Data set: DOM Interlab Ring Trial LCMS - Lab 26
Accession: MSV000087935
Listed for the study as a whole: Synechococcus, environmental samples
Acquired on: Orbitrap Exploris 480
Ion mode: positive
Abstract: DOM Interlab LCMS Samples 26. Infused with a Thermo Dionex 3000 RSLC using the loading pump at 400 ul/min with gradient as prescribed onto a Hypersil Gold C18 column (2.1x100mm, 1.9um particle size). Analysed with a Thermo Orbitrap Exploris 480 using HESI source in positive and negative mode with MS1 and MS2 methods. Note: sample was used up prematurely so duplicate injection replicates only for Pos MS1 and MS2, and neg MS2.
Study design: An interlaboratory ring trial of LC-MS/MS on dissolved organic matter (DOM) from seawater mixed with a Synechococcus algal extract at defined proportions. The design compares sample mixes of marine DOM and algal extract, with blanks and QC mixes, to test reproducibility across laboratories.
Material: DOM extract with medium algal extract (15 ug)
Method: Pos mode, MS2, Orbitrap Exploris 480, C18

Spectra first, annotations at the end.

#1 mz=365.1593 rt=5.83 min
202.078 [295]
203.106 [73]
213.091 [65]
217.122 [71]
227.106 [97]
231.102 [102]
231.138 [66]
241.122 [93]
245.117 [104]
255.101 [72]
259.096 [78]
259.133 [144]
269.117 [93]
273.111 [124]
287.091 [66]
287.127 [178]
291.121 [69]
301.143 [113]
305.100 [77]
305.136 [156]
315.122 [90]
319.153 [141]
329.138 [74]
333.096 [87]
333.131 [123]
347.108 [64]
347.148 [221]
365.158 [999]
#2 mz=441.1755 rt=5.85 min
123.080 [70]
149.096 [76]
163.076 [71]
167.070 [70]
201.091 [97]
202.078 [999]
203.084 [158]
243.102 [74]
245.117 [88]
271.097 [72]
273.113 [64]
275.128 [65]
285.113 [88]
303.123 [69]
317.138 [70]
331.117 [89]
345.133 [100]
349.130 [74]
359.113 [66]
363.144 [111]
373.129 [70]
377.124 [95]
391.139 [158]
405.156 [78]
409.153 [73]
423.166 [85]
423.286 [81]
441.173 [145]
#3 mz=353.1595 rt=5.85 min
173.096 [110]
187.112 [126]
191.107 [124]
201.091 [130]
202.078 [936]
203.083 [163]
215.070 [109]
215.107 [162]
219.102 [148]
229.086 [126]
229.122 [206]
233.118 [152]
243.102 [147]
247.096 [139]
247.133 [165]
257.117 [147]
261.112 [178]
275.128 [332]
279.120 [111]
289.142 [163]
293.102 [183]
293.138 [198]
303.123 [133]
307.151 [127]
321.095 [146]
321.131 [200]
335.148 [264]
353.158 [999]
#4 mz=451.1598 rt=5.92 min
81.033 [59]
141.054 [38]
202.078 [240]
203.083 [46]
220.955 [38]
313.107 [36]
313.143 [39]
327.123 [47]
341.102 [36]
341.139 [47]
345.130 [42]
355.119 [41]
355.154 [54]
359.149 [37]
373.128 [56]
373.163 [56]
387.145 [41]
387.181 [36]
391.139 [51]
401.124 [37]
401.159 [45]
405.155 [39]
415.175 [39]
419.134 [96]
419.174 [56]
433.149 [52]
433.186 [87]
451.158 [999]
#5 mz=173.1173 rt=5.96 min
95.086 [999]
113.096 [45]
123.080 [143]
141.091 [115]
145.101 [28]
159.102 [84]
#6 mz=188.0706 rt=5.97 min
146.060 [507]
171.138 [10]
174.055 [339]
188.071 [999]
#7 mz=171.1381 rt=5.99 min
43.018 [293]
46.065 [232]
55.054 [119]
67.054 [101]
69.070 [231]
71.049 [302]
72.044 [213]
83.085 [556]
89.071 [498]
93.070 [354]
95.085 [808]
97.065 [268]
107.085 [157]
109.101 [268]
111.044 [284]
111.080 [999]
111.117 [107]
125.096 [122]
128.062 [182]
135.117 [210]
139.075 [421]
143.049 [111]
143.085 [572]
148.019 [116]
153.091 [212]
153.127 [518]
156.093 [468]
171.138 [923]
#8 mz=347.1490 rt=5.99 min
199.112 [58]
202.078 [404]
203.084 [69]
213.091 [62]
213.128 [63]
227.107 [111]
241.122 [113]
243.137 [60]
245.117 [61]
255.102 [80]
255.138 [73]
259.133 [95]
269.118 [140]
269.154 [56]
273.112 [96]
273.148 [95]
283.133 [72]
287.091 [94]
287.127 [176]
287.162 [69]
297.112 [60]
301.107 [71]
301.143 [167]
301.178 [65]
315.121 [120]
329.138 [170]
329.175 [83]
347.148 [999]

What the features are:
1 (365.1593): Composition C19H25O7+; not identified further.
Annotated peaks: 203.106 C13H15O2+; 213.091 C14H13O2+; 217.122 C14H17O2+; 227.106 C15H15O2+; 231.102 C14H15O3+; 231.138 C15H19O2+; 241.122 C16H17O2+; 245.117 C15H17O3+; 255.101 C16H15O3+; 259.096 C15H15O4+; 259.133 C16H19O3+; 269.117 C17H17O3+ (loss of C2H8O4); 273.111 C16H17O4+ (loss of C3H8O3); 287.091 C16H15O5+ (loss of C3H10O2); 287.127 C17H19O4+ (loss of C2H6O3); 301.143 C18H21O4+ (loss of CH2O2 + H2O); 315.122 C18H19O5+ (loss of CH6O2); 319.153 C18H23O5+ (loss of CH2O2); 329.138 C19H21O5+ (loss of 2 H2O); 347.148 C19H23O6+ (loss of H2O); 365.158 precursor
2 (441.1755): Composition C21H29O10+; not identified further.
Annotated peaks: 123.080 C8H11O+; 149.096 C10H13O+; 163.076 C10H11O2+; 167.070 C9H11O3+; 201.091 C13H13O2+; 243.102 C15H15O3+; 245.117 C15H17O3+; 273.113 C16H17O4+; 275.128 C16H19O4+; 303.123 C17H19O5+; 317.138 C18H21O5+; 331.117 C18H19O6+; 345.133 C19H21O6+ (loss of C2H8O4); 359.113 C19H19O7+ (loss of C2H10O3); 363.144 C19H23O7+ (loss of C2H6O3); 377.124 C19H21O8+ (loss of C2H8O2); 391.139 C20H23O8+ (loss of CH6O2); 423.166 C21H27O9+ (loss of H2O); 441.173 precursor
3 (353.1595): C18H25O7+; most likely C18H24O7 as [M+H]+. No structure assigned.
Annotated peaks: 173.096 C12H13O+; 187.112 C13H15O+; 191.107 C12H15O2+; 201.091 C13H13O2+; 215.107 C14H15O2+; 219.102 C13H15O3+; 229.122 C15H17O2+; 233.118 C14H17O3+; 243.102 C15H15O3+; 247.096 C14H15O4+; 247.133 C15H19O3+; 257.117 C16H17O3+ (loss of C2H8O4); 261.112 C15H17O4+ (loss of C3H8O3); 275.128 C16H19O4+ (loss of C2H6O3); 293.102 C15H17O6+ (loss of C3H8O); 293.138 C16H21O5+ (loss of C2H4O2); 303.123 C17H19O5+ (loss of CH6O2); 353.158 precursor
4 (451.1598): Composition C22H27O10+; not identified further. Estimated probability 0.91.
Annotated peaks: 81.033 C5H5O+; 141.054 C7H9O3+; 313.107 C18H17O5+; 313.143 C19H21O4+; 327.123 C19H19O5+; 341.102 C19H17O6+; 341.139 C20H21O5+; 355.119 C20H19O6+ (loss of C2H8O4); 355.154 C21H23O5+ (loss of CH4O5); 359.149 C20H23O6+ (loss of C2H4O4); 373.128 C20H21O7+ (loss of C2H6O3); 387.145 C21H23O7+ (loss of CH2O2 + H2O); 391.139 C20H23O8+ (loss of C2H4O2); 405.155 C21H25O8+ (loss of CH2O2); 419.134 C21H23O9+ (loss of CH4O); 433.149 C22H25O9+ (loss of H2O); 451.158 precursor
5 (173.1173): C9H17O3+; most likely C9H16O3 as [M+H]+. No structure assigned. Estimated probability 0.96.
Annotated peaks: 95.086 C7H11+ (loss of C2H6O3); 113.096 C7H13O+ (loss of C2H4O2); 123.080 C8H11O+ (loss of CH6O2); 141.091 C8H13O2+ (loss of CH4O); 159.102 C8H15O3+ (loss of CH2)
6 (188.0706): Composition C11H10NO2+; not identified further. Estimated probability 1.00.
Annotated peaks: 146.060 C9H8NO+ (loss of C2H2O); 174.055 C10H8NO2+ (loss of CH2); 188.071 precursor
7 (171.1381): C10H19O2+; most likely C10H18O2 as [M+H]+. No structure assigned. Estimated probability 0.97.
Annotated peaks: 43.018 C2H3O+; 55.054 C4H7+; 67.054 C5H7+; 69.070 C5H9+; 71.049 C4H7O+; 83.085 C6H11+ (loss of C4H8O2); 93.070 C7H9+ (loss of C3H10O2); 95.085 C7H11+ (loss of C3H8O2); 97.065 C6H9O+ (loss of C4H10O); 107.085 C8H11+ (loss of C2H8O2); 109.101 C8H13+ (loss of C2H6O2); 111.080 C7H11O+ (loss of C3H8O); 111.117 C8H15+ (loss of C2H4O2); 125.096 C8H13O+ (loss of C2H6O); 135.117 C10H15+ (loss of 2 H2O); 153.127 C10H17O+ (loss of H2O); 171.138 precursor
Possible structures for C10H18O2 [M+H]+ (probability): 1-Octen-3-yl acetate, C=CC(CCCCC)OC(C)=O, p=6%; 1,5-dimethyl-4-hexenyl acetate, CC(=O)OC(C)CCC=C(C)C, p=4%; none of these, p=90%
8 (347.1490): Composition C19H23O6+; not identified further.
Annotated peaks: 199.112 C14H15O+; 213.091 C14H13O2+; 213.128 C15H17O+; 227.107 C15H15O2+; 241.122 C16H17O2+; 243.137 C16H19O2+; 245.117 C15H17O3+; 255.102 C16H15O3+ (loss of C3H8O3); 255.138 C17H19O2+ (loss of C2H4O4); 259.133 C16H19O3+ (loss of C3H4O3); 269.118 C17H17O3+ (loss of C2H6O3); 269.154 C18H21O2+ (loss of CH2O4); 273.112 C16H17O4+ (loss of C3H6O2); 273.148 C17H21O3+ (loss of C2H2O3); 283.133 C18H19O3+ (loss of CH2O2 + H2O); 287.091 C16H15O5+ (loss of C3H8O); 287.127 C17H19O4+ (loss of C2H4O2); 297.112 C18H17O4+ (loss of CH6O2); 301.107 C17H17O5+ (loss of C2H6O); 301.143 C18H21O4+ (loss of CH2O2); 329.138 C19H21O5+ (loss of H2O); 347.148 precursor
